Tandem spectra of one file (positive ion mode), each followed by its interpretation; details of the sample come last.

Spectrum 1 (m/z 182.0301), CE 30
90.9675 = 46 C2H3S2+ (loss of C3H9NO2),
102.9851 = 135 C3H3O2S+ (loss of C2H9NS),
118.9621 = 504 C3H3OS2+ (loss of C2H9NO),
134.0712 = 85,
136.0756 = 74,
136.9724 = 1000 C3H5O2S2+ (loss of C2H7N),
165.0037 = 627 C5H9O2S2+ (loss of NH3),
165.0544 = 41,
180.0765 = 195,
182.0302 = 42 C5H12NO2S2+ (precursor)
-> The ion is C5H12NO2S2+. (p = 0.99). RT = 6.5 min

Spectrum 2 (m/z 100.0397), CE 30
55.0187 = 139 C3H3O+ (loss of CH3NO),
55.0551 = 59,
56.0503 = 112 C3H6N+ (loss of CO2),
58.0660 = 82,
72.0451 = 1000 C3H6NO+ (loss of CO),
73.0291 = 75 C3H5O2+ (loss of HCN),
82.0293 = 76 C4H4NO+ (loss of H2O),
82.0657 = 49,
100.0396 = 720 C4H6NO2+ (precursor)
-> Likely formula C4H5NO2 ([M+H]+, ion C4H6NO2+). (p = 0.96). RT = 6.5 min.
Structure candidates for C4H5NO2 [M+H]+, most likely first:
  Succinimide, O=C1CCC(=O)N1 (34%)
  5-iminooxolan-2-one, N=C1CCC(=O)O1 (12%)
  other (54%)

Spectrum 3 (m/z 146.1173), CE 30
60.0816 = 95 C3H10N+ (loss of C4H6O2),
72.0814 = 114 C4H10N+ (loss of C3H6O2),
74.0243 = 1000 C2H4NO2+ (loss of C5H12),
86.0605 = 137 C4H8NO+ (loss of C3H8O),
87.0445 = 160 C4H7O2+ (loss of C3H9N),
99.0920 = 353,
100.0953 = 53,
101.0171 = 62,
130.0862 = 104 C6H12NO2+ (loss of CH4),
146.1174 = 377 C7H16NO2+ (precursor)
-> The ion is C7H16NO2+. (p = 0.98). RT = 6.7 min

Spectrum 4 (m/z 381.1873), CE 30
72.0815 = 90 C4H10N+,
110.0715 = 821 C5H8N3+,
118.0864 = 81 C5H12NO2+,
155.0925 = 1000 C6H11N4O+,
221.1028 = 83 C10H13N4O2+,
226.1182 = 238 C10H16N3O3+,
227.1022 = 258 C10H15N2O4+,
248.1138 = 93 C11H14N5O2+,
249.0977 = 443 C11H13N4O3+,
266.1242 = 580 C11H16N5O3+
-> Likely formula C16H24N6O5 ([M+H]+, ion C16H25N6O5+). Class: Carboxylic acids and derivatives. (p = 0.98). RT = 6.4 min.
Structure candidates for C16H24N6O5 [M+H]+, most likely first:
  NC(=O)CCC(NC(=O)C(N)Cc1cnc[nH]1)C(=O)N1CCCC1C(=O)O (43%)
  other (57%)

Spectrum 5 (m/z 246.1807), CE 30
70.0658 = 103 C4H8N+,
72.0814 = 53 C4H10N+,
86.0969 = 130 C5H12N+,
88.0220 = 66,
112.0507 = 1000 C4H6N3O+,
113.0540 = 98,
116.0707 = 81 C5H10NO2+,
133.0971 = 124 C5H13N2O2+,
210.0589 = 121,
246.1808 = 78 C11H24N3O3+ (precursor)
-> Likely formula C11H23N3O3 ([M+H]+, ion C11H24N3O3+). Class: Carboxylic acids and derivatives. (p = 0.96). RT = 6.6 min

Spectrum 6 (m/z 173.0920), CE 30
70.0658 = 1000 C4H8N+,
86.0969 = 101 C5H12N+ (loss of C2HNO3),
116.0707 = 96 C5H10NO2+ (loss of C2H3NO),
117.0660 = 108 C4H9N2O2+ (loss of C3H4O),
128.0706 = 210 C6H10NO2+ (loss of CH3NO),
130.0862 = 68 C6H12NO2+ (loss of HNCO),
131.0450 = 71 C4H7N2O3+ (loss of C3H6),
145.0606 = 127 C5H9N2O3+ (loss of C2H4),
171.1126 = 148,
173.0919 = 487 C7H13N2O3+ (precursor)
-> Likely formula C7H12N2O3 ([M+H]+, ion C7H13N2O3+). Class: Carboxylic acids and derivatives. (p = 0.75). RT = 6.5 min

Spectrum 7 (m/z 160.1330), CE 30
60.0816 = 155 C3H10N+,
72.0815 = 416 C4H10N+ (loss of C4H8O2),
84.0813 = 115 C5H10N+ (loss of C3H8O2),
86.0064 = 62,
101.0600 = 202 C5H9O2+ (loss of C3H9N),
114.0010 = 276,
114.0374 = 86,
115.0319 = 74,
118.0863 = 141 C5H12NO2+ (loss of C3H6),
160.1330 = 1000 C8H18NO2+ (precursor)
-> The ion is C8H18NO2+. (p = 1.00). RT = 6.5 min

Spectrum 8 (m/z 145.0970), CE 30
60.0816 = 165 C3H10N+ (loss of C3H3NO2),
72.0815 = 212 C4H10N+ (loss of C2H3NO2),
74.0243 = 108 C2H4NO2+ (loss of C4H9N),
86.0606 = 77 C4H8NO+ (loss of C2H5NO),
87.0445 = 257 C4H7O2+ (loss of C2H6N2),
97.0400 = 70 C4H5N2O+ (loss of C2H8O),
99.0920 = 1000 C5H11N2+ (loss of CH2O2),
100.0219 = 280,
100.0953 = 125,
145.0970 = 351 C6H13N2O2+ (precursor)
-> Likely formula C6H12N2O2 ([M+H]+, ion C6H13N2O2+). Class: Carboxylic acids and derivatives. (p = 0.94). RT = 6.5 min

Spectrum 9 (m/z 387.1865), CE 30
70.0658 = 314 C4H8N+,
72.0815 = 111 C4H10N+,
84.0813 = 43 C5H10N+,
112.0507 = 47 C4H6N3O+,
116.0708 = 63 C5H10NO2+,
118.0864 = 48 C5H12NO2+,
145.0970 = 86 C6H13N2O2+,
173.0919 = 1000 C7H13N2O3+,
174.0953 = 68,
187.1075 = 133 C8H15N2O3+
-> Likely formula C16H26N4O7 ([M+H]+, ion C16H27N4O7+). (p = 0.93). RT = 6.6 min.
Structure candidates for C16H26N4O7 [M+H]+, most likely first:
  CC(C)C(N)C(=O)NC(CC(=O)O)C(=O)NCC(=O)N1CCCC1C(=O)O (in silico) (12%)
  other (88%)

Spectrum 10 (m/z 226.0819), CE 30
84.0449 = 148 C4H6NO+,
97.0764 = 78 C5H9N2+,
136.0756 = 240 C8H10NO+ (loss of CH2N2O3),
139.0500 = 173 C6H7N2O2+ (loss of C3H5NO2),
165.0544 = 182,
167.0449 = 213 C7H7N2O3+ (loss of C2H5NO),
178.0722 = 97,
181.0605 = 137 C8H9N2O3+ (loss of CH3NO),
209.0554 = 1000 C9H9N2O4+ (loss of NH3),
210.0590 = 100
-> The ion is C9H12N3O4+. (p = 0.99). RT = 6.5 min

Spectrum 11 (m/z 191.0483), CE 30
101.0713 = 114 C4H9N2O+ (loss of C2H2O2S),
116.0707 = 459 C5H10NO2+ (loss of CHNOS),
128.0980 = 139,
131.0451 = 429 C4H7N2O3+ (loss of C2H4S),
132.0113 = 1000 C4H6NO2S+ (loss of C2H5NO),
144.1017 = 278,
146.0269 = 159 C5H8NO2S+ (loss of CH3NO),
146.0598 = 223,
147.0631 = 213,
162.0547 = 202
-> Likely formula C6H10N2O3S ([M+H]+, ion C6H11N2O3S+). Class: Carboxylic acids and derivatives. (p = 0.93). RT = 6.5 min

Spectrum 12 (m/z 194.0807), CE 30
72.0815 = 107,
87.0446 = 81 C4H7O2+,
100.0219 = 52,
109.0763 = 83,
146.0269 = 191,
147.0303 = 44,
148.0755 = 1000 C9H10NO+ (loss of CH2O2),
149.0788 = 105,
158.0268 = 79,
194.0812 = 555 C10H12NO3+ (precursor)
-> Likely formula C10H11NO3 ([M+H]+, ion C10H12NO3+). (p = 0.94). RT = 6.5 min

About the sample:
Species: Mus musculus gut microbiota
MS platform: Thermo Q Exactive Orbitrap
Sample metadata: material: culture medium of fecal microbiota; treatment: 13C-cellulose; method: HILIC positive mode; dose: 4 g/L; time: 24 h; chromatography: HILIC; SeQuant ZIC-HILIC (150 x 2.1mm, 5um)
Project: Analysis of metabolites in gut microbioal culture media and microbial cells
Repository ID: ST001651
